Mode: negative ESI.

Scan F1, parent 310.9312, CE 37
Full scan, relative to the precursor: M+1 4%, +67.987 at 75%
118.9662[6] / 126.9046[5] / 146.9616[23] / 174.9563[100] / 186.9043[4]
Not annotated. Retention 32.8 min.

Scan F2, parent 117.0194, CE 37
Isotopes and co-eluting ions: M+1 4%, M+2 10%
69.0222[5] / 73.0295[100] C3H5O2- (CO2 lost) / 90.0100[9] / 99.0084[7] C4H3O3- (H2O lost) / 114.1239[6] / 117.0204[73] C4H5O4- (precursor)
C4H5O4-; most likely C4H6O4 as [M-H]-. No structure assigned. Estimated probability 0.99. Retention 33.0 min.
Structure candidates for C4H6O4 [M-H]-, most likely first: Succinic acid, O=C(O)CCC(=O)O (0.30); Methylmalonic acid, CC(C(=O)O)C(=O)O (0.04); something else (0.66)

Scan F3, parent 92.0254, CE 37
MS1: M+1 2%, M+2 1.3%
65.0145[100] C3HN2- (HCN lost) / 72.9175[2] / 92.0256[53] C4H2N3- (precursor)
C4H2N3-; most likely C4H3N3 as [M-H]-. No structure assigned. Estimated probability 0.90. Retention 33.5 min.
Structure candidates for C4H3N3 [M-H]-, most likely first: 2-(aminomethylidene)propanedinitrile, N#CC(C#N)=CN (0.14); something else (0.86)

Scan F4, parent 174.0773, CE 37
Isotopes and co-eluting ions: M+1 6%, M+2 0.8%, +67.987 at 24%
75.0088[5] C2H3O3- (C5H9NO lost) / 102.0561[100] C4H8NO2- (C3H4O2 lost) / 116.0717[3]
C7H12NO4-; most likely C7H13NO4 as [M-H]-. No structure assigned. Likely class: Carboxylic acids and derivatives. Estimated probability 0.98. Retention 32.7 min.

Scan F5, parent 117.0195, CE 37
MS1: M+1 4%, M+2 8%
70.9572[16] / 70.9613[18] / 73.0295[100] C3H5O2- (CO2 lost) / 90.0098[7] / 117.0205[56] C4H5O4- (precursor)
C4H5O4-; most likely C4H6O4 as [M-H]-. No structure assigned. Estimated probability 0.96. Retention 33.8 min.
Structure candidates for C4H6O4 [M-H]-, most likely first: Succinic acid, O=C(O)CCC(=O)O (0.29); Methylmalonic acid, CC(C(=O)O)C(=O)O (0.04); something else (0.67)

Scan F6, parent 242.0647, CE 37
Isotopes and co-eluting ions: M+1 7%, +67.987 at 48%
101.8691[8] / 102.0561[100] C4H8NO2- (C4H5NaO4 lost) / 170.0438[11] C5H9NNaO4- (C3H4O2 lost) / 174.0778[37] C7H12NO4- (CHNaO2 lost)
C8H13NNaO6-; most likely C7H13NO4 as [M-H+HCOONa]-. No structure assigned. Likely class: Carboxylic acids and derivatives. This ion alone may not settle the call. Estimated probability 0.92. Retention 34.2 min.

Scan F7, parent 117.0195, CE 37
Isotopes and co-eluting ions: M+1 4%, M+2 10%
62.0598[5] / 73.0295[100] C3H5O2- (CO2 lost) / 90.0096[7] / 91.1022[6] / 99.0087[7] C4H3O3- (H2O lost) / 117.0205[66] C4H5O4- (precursor)
C4H5O4-; most likely C4H6O4 as [M-H]-. No structure assigned. Estimated probability 0.99. Retention 33.9 min.
Structure candidates for C4H6O4 [M-H]-, most likely first: Succinic acid, O=C(O)CCC(=O)O (0.30); Methylmalonic acid, CC(C(=O)O)C(=O)O (0.04); something else (0.66)

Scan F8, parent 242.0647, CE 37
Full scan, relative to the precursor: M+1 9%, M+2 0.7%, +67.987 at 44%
102.0561[100] C4H8NO2- (C4H5NaO4 lost) / 159.0728[6] / 170.0438[36] C5H9NNaO4- (C3H4O2 lost) / 174.0777[47] C7H12NO4- (CHNaO2 lost)
C8H13NNaO6-; most likely C7H13NO4 as [M-H+HCOONa]-. No structure assigned. Likely class: Carboxylic acids and derivatives. This ion alone may not settle the call. Estimated probability 0.92. Retention 33.8 min.

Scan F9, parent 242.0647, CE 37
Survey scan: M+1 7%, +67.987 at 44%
61.8969[6] / 102.0558[100] C4H8NO2- (C4H5NaO4 lost) / 130.0881[9] C6H12NO2- (C2HNaO4 lost) / 167.8290[7] / 169.8220[7] / 170.0440[30] C5H9NNaO4- (C3H4O2 lost)
174.0777[16] C7H12NO4- (CHNaO2 lost)
C8H13NNaO6-; most likely C7H13NO4 as [M-H+HCOONa]-. No structure assigned. Likely class: Carboxylic acids and derivatives. This ion alone may not settle the call. Estimated probability 0.92. Retention 33.4 min.

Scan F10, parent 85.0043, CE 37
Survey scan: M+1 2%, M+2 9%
54.9016[1] / 57.9931[7] CNO2- (HCN lost) / 83.0368[1] / 85.0043[100] C2HN2O2- (precursor)
C2HN2O2-; most likely C2H2N2O2 as [M-H]-. No structure assigned. Estimated probability 0.93. Retention 34.3 min.
Structure candidates for C2H2N2O2 [M-H]-, most likely first: 1-cyano-N-hydroxyformamide, N#CC(=O)NO (0.28); something else (0.72)

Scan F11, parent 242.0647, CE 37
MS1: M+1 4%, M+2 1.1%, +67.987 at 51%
102.0559[100] C4H8NO2- (C4H5NaO4 lost) / 117.1442[6] / 155.9061[6] / 170.0439[14] C5H9NNaO4- (C3H4O2 lost) / 174.0776[35] C7H12NO4- (CHNaO2 lost)
C8H13NNaO6-; most likely C7H13NO4 as [M-H+HCOONa]-. No structure assigned. Likely class: Carboxylic acids and derivatives. This ion alone may not settle the call. Estimated probability 0.92. Retention 34.6 min.

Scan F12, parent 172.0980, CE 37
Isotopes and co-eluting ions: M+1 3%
75.0088[6] C2H3O3- (C6H11N lost) / 102.0560[100] C4H8NO2- (C4H6O lost) / 116.0716[3]
C8H14NO3-; most likely C8H15NO3 as [M-H]-. No structure assigned. Likely class: Carboxylic acids and derivatives. Estimated probability 0.98. Retention 33.1 min.

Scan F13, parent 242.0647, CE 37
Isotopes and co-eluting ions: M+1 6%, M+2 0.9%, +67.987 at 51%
75.0088[7] C2H3O3- (C6H10NNaO3 lost) / 102.0562[100] C4H8NO2- (C4H5NaO4 lost) / 125.0768[7] / 130.0869[9] C6H12NO2- (C2HNaO4 lost) / 170.0439[34] C5H9NNaO4- (C3H4O2 lost) / 174.0774[57] C7H12NO4- (CHNaO2 lost)
C8H13NNaO6-; most likely C7H13NO4 as [M-H+HCOONa]-. No structure assigned. Likely class: Carboxylic acids and derivatives. This ion alone may not settle the call. Estimated probability 0.92. Retention 32.9 min.

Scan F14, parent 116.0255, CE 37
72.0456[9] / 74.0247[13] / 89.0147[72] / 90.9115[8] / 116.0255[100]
C6H2N3-; most likely C6H3N3 as [M-H]-. No structure assigned. Estimated probability 0.90. Retention 33.1 min.

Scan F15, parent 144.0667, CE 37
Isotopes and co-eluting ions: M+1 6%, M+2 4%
58.0296[100] C2H4NO- (C4H6O2 lost) / 102.0558[50] C4H8NO2- (C2H2O lost) / 131.1023[14]
C6H10NO3-; most likely C6H11NO3 as [M-H]-. No structure assigned. Estimated probability 0.92. Retention 32.7 min.
Structure candidates for C6H11NO3 [M-H]-, most likely first: 4-acetamidobutanoate, CC(=O)NCCCC(=O)O (0.41); 2-acetamidobutanoic acid, CCC(NC(C)=O)C(=O)O (0.25); something else (0.34)

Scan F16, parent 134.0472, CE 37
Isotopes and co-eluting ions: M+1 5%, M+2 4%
92.0254[5] C4H2N3- (CH2N2 lost) / 107.0364[29] C4H3N4- (HCN lost) / 127.9458[3] / 134.0472[100] C5H4N5- (precursor)
C5H4N5-; most likely C5H5N5 as [M-H]-. No structure assigned. Estimated probability 0.98. Retention 33.4 min.
Structure candidates for C5H5N5 [M-H]-, most likely first: Adenine, Nc1nc[nH]c2ncnc1-2 (0.26); 1H-Pyrazolo[3,4-d]pyrimidin-4-amine, Nc1ncnc2[nH]ncc12 (0.07); something else (0.67)

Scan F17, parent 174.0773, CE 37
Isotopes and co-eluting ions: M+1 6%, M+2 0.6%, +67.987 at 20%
75.0088[6] C2H3O3- (C5H9NO lost) / 102.0561[100] C4H8NO2- (C3H4O2 lost) / 116.0720[3] / 174.0778[2] C7H12NO4- (precursor)
C7H12NO4-; most likely C7H13NO4 as [M-H]-. No structure assigned. Likely class: Carboxylic acids and derivatives. Estimated probability 0.98. Retention 33.5 min.

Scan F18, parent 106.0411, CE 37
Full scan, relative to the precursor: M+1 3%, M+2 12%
65.0143[18] C3HN2- (C2H3N lost) / 69.9506[8] / 100.0875[10] / 106.0411[100] C5H4N3- (precursor)
The ion is C5H4N3-. Estimated probability 0.93. Retention 34.1 min.

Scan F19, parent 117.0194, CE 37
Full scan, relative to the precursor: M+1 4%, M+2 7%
70.9566[8] / 70.9602[29] / 73.0296[100] C3H5O2- (CO2 lost) / 90.0095[7] / 99.0087[9] C4H3O3- (H2O lost) / 110.8477[5]
117.0207[68] C4H5O4- (precursor)
C4H5O4-; most likely C4H6O4 as [M-H]-. No structure assigned. Estimated probability 0.96. Retention 33.3 min.
Structure candidates for C4H6O4 [M-H]-, most likely first: Succinic acid, O=C(O)CCC(=O)O (0.29); Methylmalonic acid, CC(C(=O)O)C(=O)O (0.04); something else (0.67)

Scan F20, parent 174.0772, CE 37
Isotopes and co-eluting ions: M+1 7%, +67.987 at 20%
75.0087[6] C2H3O3- (C5H9NO lost) / 102.0560[100] C4H8NO2- (C3H4O2 lost) / 116.0718[3] / 174.0772[2] C7H12NO4- (precursor)
C7H12NO4-; most likely C7H13NO4 as [M-H]-. No structure assigned. Likely class: Carboxylic acids and derivatives. Estimated probability 0.98. Retention 33.9 min.

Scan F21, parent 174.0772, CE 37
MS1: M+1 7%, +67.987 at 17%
75.0087[5] C2H3O3- (C5H9NO lost) / 102.0560[100] C4H8NO2- (C3H4O2 lost) / 116.0719[4] C5H10NO2- (C2H2O2 lost)
C7H12NO4-; most likely C7H13NO4 as [M-H]-. No structure assigned. Likely class: Carboxylic acids and derivatives. Estimated probability 0.98. Retention 34.3 min.

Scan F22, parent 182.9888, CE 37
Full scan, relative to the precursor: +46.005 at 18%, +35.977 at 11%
68.9958[66] CF3- (C2HF3O2 lost) / 81.9495[4] / 83.0331[4] / 85.0042[31] / 112.9856[100] C2F3O2- (CHF3 lost) / 113.1293[4]
The ion is C3HF6O2-. Estimated probability 0.99. Retention 33.4 min.

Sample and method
Sample origin: Mus musculus
Instrument: Thermo Q Exactive Plus Orbitrap
Treatment: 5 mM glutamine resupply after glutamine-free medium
Time: 60 min after glutamine
Material: primary hepatocytes
Genotype: GLS2 knockout
This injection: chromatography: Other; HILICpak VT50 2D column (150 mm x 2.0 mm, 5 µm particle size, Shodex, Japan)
Data set: GLS2KO vs WT mouse hepatocytes
